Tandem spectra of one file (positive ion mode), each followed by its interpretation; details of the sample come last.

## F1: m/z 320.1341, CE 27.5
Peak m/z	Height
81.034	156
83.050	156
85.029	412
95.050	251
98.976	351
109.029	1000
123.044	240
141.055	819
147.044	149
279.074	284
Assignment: Peaks explained: 141.055 C7H9O3+, 109.029 C6H5O2+, 95.050 C6H7O+, 85.029 C4H5O2+. C13H22NO8+; most likely C13H18O8 as [M+NH4]+. No structure assigned. Confidence 0.98.
Chance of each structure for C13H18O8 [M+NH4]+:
Tachioside, COc1cc(OC2OC(CO)C(O)C(O)C2O)ccc1O, p=0.06
Methoxybenzenediol + O-Hex, COc1cc(O)ccc1OC1OC(CO)C(O)C(O)C1O, p=0.05
O=C(O)C(OC1OC(CO)C(O)C(O)C1O)=C1C=CCC1, p=0.04
not listed, p=0.85

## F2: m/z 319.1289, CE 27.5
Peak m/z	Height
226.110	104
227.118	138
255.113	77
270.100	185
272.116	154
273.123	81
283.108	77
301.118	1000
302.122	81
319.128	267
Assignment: Fragment formulas: 301.118 C16H17N2O4+, 283.108 C16H15N2O3+, 273.123 C15H17N2O3+, 255.113 C15H15N2O2+, 227.118 C14H15N2O+. C16H19N2O5+; most likely C16H18N2O5 as [M+H]+. No structure assigned. Confidence 0.81.

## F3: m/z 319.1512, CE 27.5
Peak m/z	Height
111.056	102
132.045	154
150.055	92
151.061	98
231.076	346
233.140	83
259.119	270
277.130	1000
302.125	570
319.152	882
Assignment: Assigned ions: 302.125 C14H16N5O3+, 277.130 C13H17N4O3+. C14H19N6O3+ fits the precursor and fragments; [M+H]+ of C14H18N6O3. Structure not assigned.

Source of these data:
Study organism: Schisandra chinensis
Mass spectrometer: Q Exactive
Project: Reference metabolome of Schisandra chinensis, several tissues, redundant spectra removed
